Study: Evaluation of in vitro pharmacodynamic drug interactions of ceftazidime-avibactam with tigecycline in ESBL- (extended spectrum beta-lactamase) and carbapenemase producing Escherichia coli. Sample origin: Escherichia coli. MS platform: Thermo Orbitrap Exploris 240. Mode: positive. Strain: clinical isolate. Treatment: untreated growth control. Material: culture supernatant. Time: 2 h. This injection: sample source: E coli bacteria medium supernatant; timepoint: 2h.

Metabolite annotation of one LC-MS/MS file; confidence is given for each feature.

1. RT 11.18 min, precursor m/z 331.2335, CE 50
strong (>30%): 84.0807 [C5H10N+] 129.1021 [C6H13N2O+]
medium (5-30%): 86.0964 [C5H12N+] 130.0868 [C6H12NO2+] 157.1337 [C8H17N2O+]
weak (<5%): 58.9329 114.0594 147.1123 [C6H15N2O2+]
Call: C15H31N4O4+; most likely C15H30N4O4 as [M+H]+. No structure assigned. Class: Polypeptides. Confidence 0.99.

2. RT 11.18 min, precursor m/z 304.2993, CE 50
strong (>30%): 91.0541 [C7H7+]
medium (5-30%): 58.0651 [C3H8N+] 84.0807 [C5H10N+] 94.0350 212.2363 [C14H30N+] 304.3002 [C21H38N+ precursor]
weak (<5%): 124.0694 190.2036 215.9949
Call: [M]+ of C21H38N: Benzododecinium, CCCCCCCCCCCC[N+](C)(C)Cc1ccccc1, or an isomer much like it. Class: Benzene and substituted derivatives. Confidence 0.96.
Possible structures for C21H38N [M]+ (probability): 0.96 Benzododecinium, CCCCCCCCCCCC[N+](C)(C)Cc1ccccc1 | 0.04 other

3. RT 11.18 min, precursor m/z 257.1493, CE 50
strong (>30%): 98.0963 [C6H12N+]
medium (5-30%): 70.0650 [C4H8N+] 94.8585 98.0601 [C5H8NO+] 110.0709 150.0323 206.2386 211.1444 [C11H19N2O2+] 217.0708
Call: C12H21N2O4+; most likely C12H20N2O4 as [M+H]+. No structure assigned. Class: Carboxylic acids and derivatives. Confidence 0.72.
Possible structures for C12H20N2O4 [M+H]+ (probability): 0.10 CCC(C)C(NC(=O)CN1CCCC1=O)C(=O)O | 0.06 CC(C)CC(NC(=O)C1CCCN1C=O)C(=O)O (in silico) | 0.05 CCC(C)C(NC(=O)C1CCCN1C=O)C(=O)O (in silico) | 0.03 CC(C)CC(NC(=O)CN1CCCC1=O)C(=O)O | 0.76 other

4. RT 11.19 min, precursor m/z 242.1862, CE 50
strong (>30%): 84.0807 [C5H10N+] 129.1021 [C6H13N2O+]
medium (5-30%): 86.0963 [C5H12N+] 197.1652 [C11H21N2O+] 225.1599 [C12H21N2O2+]
weak (<5%): 69.0698 85.0396 [C3H5N2O+] 112.0755 113.1074 [C6H13N2+] 141.1022 [C7H13N2O+] 242.1861 [C12H24N3O2+ precursor]
Call: C12H24N3O2+; most likely C12H23N3O2 as [M+H]+. No structure assigned. Confidence 0.77.
Possible structures for C12H23N3O2 [M+H]+ (probability): 0.24 3-(4-aminobutyl)-6-(2-methylpropyl)piperazine-2,5-dione, CC(C)CC1NC(=O)C(CCCCN)NC1=O | 0.04 3-(4-aminobutyl)-6-[(2S)-butan-2-yl]piperazine-2,5-dione, CCC(C)C1NC(=O)C(CCCCN)NC1=O (in silico) | 0.72 other

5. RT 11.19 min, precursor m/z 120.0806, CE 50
strong (>30%): 103.0541 [C8H7+] 120.0806 [C8H10N+ precursor]
medium (5-30%): 56.0494 [C3H6N+] 74.0600 91.0540 [C7H7+] 93.0698 [C7H9+]
weak (<5%): 42.0338 77.0383 [C6H5+] 95.0494 105.0447
Call: Ion formula C8H10N+; adduct and structure open. May be an in-source fragment. Confidence 1.00.

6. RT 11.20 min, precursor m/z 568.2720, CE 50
strong (>30%): 70.0651 [C4H8N+] 127.0863 [C6H11N2O+]
medium (5-30%): 86.0599 [C4H8NO+] 111.8777 147.0765 [C5H11N2O3+] 199.9679 244.1295 414.2023 [C22H28N3O5+]
Call: C24H38N7O9+; most likely C24H37N7O9 as [M+H]+. No structure assigned. Class: Polypeptides. Confidence 0.96.
Possible structures for C24H37N7O9 [M+H]+ (probability): 0.18 CC(NC(=O)C1CCCN1C(=O)CNC(=O)C1CC(O)CN1C(=O)C1CCCN1C(=O)CN)C(=O)NCC(=O)O (in silico) | 0.82 other

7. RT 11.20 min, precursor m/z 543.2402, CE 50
strong (>30%): 70.0650 [C4H8N+]
medium (5-30%): 86.0600 [C4H8NO+] 127.0855 155.0808 [C7H11N2O2+] 318.1295 [C12H20N3O7+] 391.7787
Call: C22H35N6O10+; most likely C22H34N6O10 as [M+H]+. No structure assigned. Class: Polypeptides. Confidence 0.92.

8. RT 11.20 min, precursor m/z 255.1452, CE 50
strong (>30%): 72.0806 [C4H10N+] 110.0711 [C5H8N3+] 156.0770 [C6H10N3O2+]
medium (5-30%): 53.9849 55.0543 [C4H7+] 70.0651 [C4H8N+] 84.0809 [C5H10N+] 86.0965 [C5H12N+] 95.0605 [C5H7N2+] 215.9581
Call: Ion formula C11H19N4O3+; adduct and structure open. Class: Carboxylic acids and derivatives. Confidence 1.00.

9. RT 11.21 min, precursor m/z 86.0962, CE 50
strong (>30%): 41.0385 [C3H5+] 44.0494 [C2H6N+] 86.0963 [C5H12N+ precursor]
medium (5-30%): 43.0542 [C3H7+] 57.0573 69.0698 [C5H9+]
weak (<5%): 42.0337 58.0650
Call: Ion formula C5H12N+; adduct and structure open. Confidence 1.00.

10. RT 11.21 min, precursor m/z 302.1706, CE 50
strong (>30%): 58.0651 [C3H8N+] 84.0807 [C5H10N+] 110.0964 [C7H12N+]
medium (5-30%): 56.0495 [C3H6N+] 70.0649 [C4H8N+] 82.0652 [C5H8N+] 84.0445 [C4H6NO+] 96.0806 [C6H10N+] 130.0854 [C6H12NO2+] 173.1286 [C8H17N2O2+] 285.1448 [C13H21N2O5+]
weak (<5%): 110.0597 [C6H8NO+]
Call: C13H24N3O5+; most likely C13H23N3O5 as [M+H]+. No structure assigned. Class: Carboxylic acids and derivatives. Confidence 0.85.

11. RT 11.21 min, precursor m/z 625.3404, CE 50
strong (>30%): 70.0650 [C4H8N+] 625.3409 [C26H45N10O8+ precursor]
medium (5-30%): 127.0865 [C6H11N2O+] 155.0812 [C7H11N2O2+] 255.1443 312.1666 [C13H22N5O4+]
weak (<5%): 115.0868 [C5H11N2O+] 116.0710 140.0822 141.1023 158.0925 212.1403 226.1197 608.3192
Call: C26H45N10O8+; most likely C26H44N10O8 as [M+H]+. No structure assigned. Class: Polypeptides. Confidence 0.95.

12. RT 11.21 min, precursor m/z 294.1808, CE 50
strong (>30%): 84.0806 [C5H10N+]
medium (5-30%): 120.0810 [C8H10N+]
weak (<5%): 129.1021 130.0859 [C6H12NO2+] 147.1135 [C6H15N2O2+] 178.0509 185.9480 268.1417 289.9650
Call: C15H24N3O3+; most likely C15H23N3O3 as [M+H]+. No structure assigned. Class: Carboxylic acids and derivatives. Confidence 0.98.
Possible structures for C15H23N3O3 [M+H]+ (probability): 0.52 Lysylphenylalanine, NCCCCC(N)C(=O)NC(Cc1ccccc1)C(=O)O | 0.06 phenylalanyllysine, NCCCCC(NC(=O)C(N)Cc1ccccc1)C(=O)O | 0.42 other

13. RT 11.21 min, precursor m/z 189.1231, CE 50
strong (>30%): 44.0495 [C2H6N+] 60.0445 [C2H6NO+] 86.0600 [C4H8NO+] 86.0965 [C5H12N+]
medium (5-30%): 72.0807 [C4H10N+] 130.0501 [C5H8NO3+] 148.8986
Call: Ion formula C8H17N2O3+; adduct and structure open. Class: Carboxylic acids and derivatives. May be an in-source fragment. Confidence 1.00.

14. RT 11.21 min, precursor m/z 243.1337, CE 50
strong (>30%): 84.0806 [C5H10N+] 86.0963 [C5H12N+]
medium (5-30%): 70.0650 [C4H8N+] 84.0441 [C4H6NO+] 85.0838 98.0598 [C5H8NO+] 98.0965 [C6H12N+] 110.0968 [C7H12N+] 129.1016 [C6H13N2O+] 130.1056
weak (<5%): 56.0496
Call: Ion formula C11H19N2O4+; adduct and structure open. May be an in-source fragment. Confidence 0.95.

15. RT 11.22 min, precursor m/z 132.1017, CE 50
strong (>30%): 86.0963 [C5H12N+]
medium (5-30%): 44.0494 [C2H6N+] 56.0495 57.0335 58.0288 69.0700 [C5H9+] 86.0599
weak (<5%): 41.0386 [C3H5+] 43.0541 [C3H7+] 46.0288 68.0495 69.0334 84.0448 132.1013 [C6H14NO2+ precursor]
Call: C6H13NO2, [M+H]+: Leucine or an isomer (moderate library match). CC(C)CC(N)C(=O)O The isomer Norleucine (CCCCC(N)C(=O)O) fits about as well. (Organic acids and derivatives > Carboxylic acids and derivatives)

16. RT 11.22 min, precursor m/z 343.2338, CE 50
strong (>30%): 70.0650 [C4H8N+] 84.0807 [C5H10N+] 127.0866 [C6H11N2O+] 129.1022 [C6H13N2O+]
medium (5-30%): 72.0809 [C4H10N+] 86.0600 [C4H8NO+] 110.0712 [C5H8N3+] 116.0704 [C5H10NO2+] 155.0813 [C7H11N2O2+] 189.0874 [C7H13N2O4+]
weak (<5%): 101.1072 111.0747 164.1192 183.1486
Call: C16H31N4O4+; most likely C16H30N4O4 as [M+H]+. No structure assigned. Class: Carboxylic acids and derivatives. Confidence 0.97.
Possible structures for C16H30N4O4 [M+H]+ (probability): 0.38 Lys-Val-Pro, CC(C)C(NC(=O)C(N)CCCCN)C(=O)N1CCCC1C(=O)O | 0.03 Val-Lys-Pro, CC(C)C(N)C(=O)NC(CCCCN)C(=O)N1CCCC1C(=O)O | 0.59 other

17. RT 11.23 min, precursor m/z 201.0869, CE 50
strong (>30%): 84.0443 [C4H6NO+] 90.0550 [C3H8NO2+]
medium (5-30%): 56.0495 [C3H6N+] 86.0965 [C5H12N+]
weak (<5%): 52.0649 149.8146 155.0818 161.9267
Call: Ion formula C8H13N2O4+; adduct and structure open. Class: Carboxylic acids and derivatives. Confidence 1.00.
Possible structures (probability): 0.39 2-[[(2S)-5-oxopyrrolidine-2-carbonyl]amino]propanoic acid, CC(NC(=O)C1CCC(=O)N1)C(=O)O as [M+H]+ | 0.10 r-glutamyl alanine, CC(NC(=O)C(N)CCC(=O)O)C(=O)O as [M+H-H2O]+ | 0.51 other

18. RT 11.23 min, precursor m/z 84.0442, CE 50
strong (>30%): 56.0494 [C3H6N+] 84.0443 [C4H6NO+ precursor]
medium (5-30%): 41.0384 [C3H5+]
Call: Ion formula C4H6NO+; adduct and structure open. Confidence 1.00.

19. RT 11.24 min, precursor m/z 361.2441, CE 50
strong (>30%): 84.0807 [C5H10N+] 129.1021 [C6H13N2O+]
medium (5-30%): 56.0494 [C3H6N+] 74.0599 [C3H8NO+] 84.0444 [C4H6NO+] 86.0963 [C5H12N+] 130.0860 [C6H12NO2+] 147.1125 [C6H15N2O2+] 187.1441 [C9H19N2O2+]
weak (<5%): 101.0710 101.1073 230.1497 260.1964 [C12H26N3O3+]
Call: C16H33N4O5+; most likely C16H32N4O5 as [M+H]+. No structure assigned. Class: Polypeptides. Confidence 1.00.
Possible structures for C16H32N4O5 [M+H]+ (probability): 0.27 Thr-Lys-Leu, CC(C)CC(NC(=O)C(CCCCN)NC(=O)C(N)C(C)O)C(=O)O | 0.05 Thr-Lys-Ile, CCC(C)C(NC(=O)C(CCCCN)NC(=O)C(N)C(C)O)C(=O)O | 0.68 other

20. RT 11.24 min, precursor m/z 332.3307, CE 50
strong (>30%): 58.0651 [C3H8N+] 91.0542 [C7H7+] 332.3309 [C23H42N+ precursor]
medium (5-30%): 84.0807 [C5H10N+] 240.2689 [C16H34N+]
weak (<5%): 70.0655 130.0845 161.9445
Call: Ion formula C23H42N+; adduct and structure open. Class: Benzene and substituted derivatives. Confidence 1.00.

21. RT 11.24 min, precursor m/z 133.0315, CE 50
strong (>30%): 61.0106 [C2H5S+] 87.0262 [C4H7S+]
medium (5-30%): 41.0387 [C3H5+] 44.9792 [CHS+] 53.0385 [C4H5+] 57.0335 [C3H5O+] 58.9950 [C2H3S+] 74.9898 [C2H3OS+] 85.0107 [C4H5S+] 85.0286 [C4H5O2+] 87.1000 87.9625 91.0211 [C3H7OS+] 133.0321 [C5H9O2S+ precursor]
Call: Ion formula C5H9O2S+; adduct and structure open. Confidence 1.00.

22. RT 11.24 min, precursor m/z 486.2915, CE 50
strong (>30%): 70.0651 [C4H8N+] 86.0965 [C5H12N+]
medium (5-30%): 84.0809 [C5H10N+] 102.0549 [C4H8NO2+] 129.1022 [C6H13N2O+] 130.0868 [C6H12NO2+] 147.1120 [C6H15N2O2+] 154.1902 468.2855
Call: C22H40N5O7+; most likely C22H39N5O7 as [M+H]+. No structure assigned. Class: Polypeptides. Confidence 0.97.

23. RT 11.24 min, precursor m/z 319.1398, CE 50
strong (>30%): 110.0712 [C5H8N3+]
medium (5-30%): 83.0604 [C4H7N2+] 84.0443 [C4H6NO+] 93.0446 [C5H5N2+] 137.0710 [C7H9N2O+] 200.1174 [C12H14N3+] 229.1172
weak (<5%): 182.1132 245.9011 262.7747
Call: C15H19N4O4+; most likely C15H18N4O4 as [M+H]+. No structure assigned. Class: Carboxylic acids and derivatives. Confidence 0.96.
Possible structures for C15H18N4O4 [M+H]+ (probability): 0.46 histidyltyrosine, NC(Cc1cnc[nH]1)C(=O)NC(Cc1ccc(O)cc1)C(=O)O | 0.06 YH dipeptide, NC(Cc1ccc(O)cc1)C(=O)NC(Cc1cnc[nH]1)C(=O)O | 0.48 other

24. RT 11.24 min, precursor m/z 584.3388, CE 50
strong (>30%): 70.0650 [C4H8N+] 86.0600 [C4H8NO+] 244.1640 414.2348 [C18H32N5O6+]
medium (5-30%): 68.0495 [C4H6N+] 84.0809 [C5H10N+] 86.0966 [C5H12N+] 127.0868 [C6H11N2O+] 129.1025 [C6H13N2O+] 147.1125 [C6H15N2O2+] 171.0767 [C7H11N2O3+] 226.1553 [C11H20N3O2+] 301.1870 [C13H25N4O4+]
Call: C26H46N7O8+; most likely C26H45N7O8 as [M+H]+. No structure assigned. Confidence 0.99.

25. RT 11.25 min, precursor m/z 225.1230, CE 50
strong (>30%): 84.0806 [C5H10N+]
medium (5-30%): 56.0495 [C3H6N+] 58.0653 [C3H8N+] 84.0444 [C4H6NO+] 86.0965 [C5H12N+] 96.0443 [C5H6NO+] 111.0551 [C5H7N2O+] 130.0862 [C6H12NO2+] 168.0685 225.1239 [C11H17N2O3+ precursor]
Call: Ion formula C11H17N2O3+; adduct and structure open. Class: Carboxylic acids and derivatives. May be an in-source fragment. Confidence 0.99.

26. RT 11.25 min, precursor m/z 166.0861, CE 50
strong (>30%): 120.0806 [C8H10N+]
medium (5-30%): 103.0540 [C8H7+]
weak (<5%): 79.0544 [C6H7+] 93.0701 [C7H9+] 107.0491 [C7H7O+]
Call: C9H11NO2, seen as [M+H]+. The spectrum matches Phenylalanine, NC(Cc1ccccc1)C(=O)O (MSI level 2). Compound class: Organic acids and derivatives / Carboxylic acids and derivatives.

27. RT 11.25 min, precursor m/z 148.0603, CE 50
strong (>30%): 84.0443 [C4H6NO+]
medium (5-30%): 56.0495 [C3H6N+] 102.0548 [C4H8NO2+] 130.0497 [C5H8NO3+]
weak (<5%): 57.0333 85.0286 [C4H5O2+] 148.0612 [C5H10NO4+ precursor]
Call: Level 2: glutamic acid | C5H9NO4 | [M+H]+ | NC(CCC(=O)O)C(=O)O No standard was run, so an isomer is possible. Compound class: Carboxylic acids and derivatives.

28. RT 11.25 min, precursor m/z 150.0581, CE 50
strong (>30%): 56.0494 [C3H6N+] 61.0105 [C2H5S+] 104.0526 [C4H10NS+]
medium (5-30%): 41.0457 87.0266 [C4H7S+] 102.0552 [C4H8NO2+] 133.0319 [C5H9O2S+]
Call: Putatively Methionine (C5H11NO2S, [M+H]+): CSCCC(N)C(=O)O. Belongs to Organic acids and derivatives / Carboxylic acids and derivatives.

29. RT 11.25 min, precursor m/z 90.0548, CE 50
strong (>30%): 44.0494 [C2H6N+]
weak (<5%): 68.8852 72.0806 90.0545 [C3H8NO2+ precursor]
Call: Ion formula C3H8NO2+; adduct and structure open. Confidence 1.00.

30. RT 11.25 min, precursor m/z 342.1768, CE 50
strong (>30%): 110.0712 [C5H8N3+]
medium (5-30%): 72.0807 [C4H10N+] 83.0603 [C4H7N2+] 93.0450 [C5H5N2+] 95.0605 [C5H7N2+] 164.1179 [C9H14N3+] 209.1399 [C10H17N4O+] 237.1348 [C11H17N4O2+]
weak (<5%): 70.0650 [C4H8N+] 138.0658 209.1630
Call: C14H24N5O5+; most likely C14H23N5O5 as [M+H]+. No structure assigned. Class: Polypeptides. Confidence 1.00.
Possible structures for C14H23N5O5 [M+H]+ (probability): 0.48 CC(C)C(NC(=O)C(N)Cc1cnc[nH]1)C(=O)NC(CO)C(=O)O | 0.52 other

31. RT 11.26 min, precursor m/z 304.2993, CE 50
strong (>30%): 58.0650 [C3H8N+] 91.0541 [C7H7+]
medium (5-30%): 212.2365 [C14H30N+] 304.2991 [C21H38N+ precursor]
weak (<5%): 141.9269 223.7989 246.1433
Call: Ion formula C21H38N+; adduct and structure open. Class: Benzene and substituted derivatives. Confidence 1.00.

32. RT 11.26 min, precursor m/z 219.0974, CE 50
strong (>30%): 56.0494 [C3H6N+] 60.0444 [C2H6NO+] 72.0806 [C4H10N+] 74.0601 [C3H8NO+] 84.0444 [C4H6NO+] 86.0598 [C4H8NO+] 86.0965 [C5H12N+]
medium (5-30%): 90.0549 [C3H8NO2+]
Call: C8H15N2O5+; most likely C8H14N2O5 as [M+H]+. No structure assigned. Class: Carboxylic acids and derivatives. Confidence 0.99.

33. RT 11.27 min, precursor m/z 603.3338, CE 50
strong (>30%): 84.0806 [C5H10N+] 129.1022 [C6H13N2O+]
medium (5-30%): 72.0808 [C4H10N+] 84.0443 [C4H6NO+] 86.0964 [C5H12N+] 102.0550 [C4H8NO2+] 217.0815 [C8H13N2O5+] 245.0770
weak (<5%): 70.0283 70.8803 183.1485 [C10H19N2O+] 210.1593 243.1286 524.4389
Call: C26H47N6O10+; most likely C26H46N6O10 as [M+H]+. No structure assigned. Confidence 0.97.
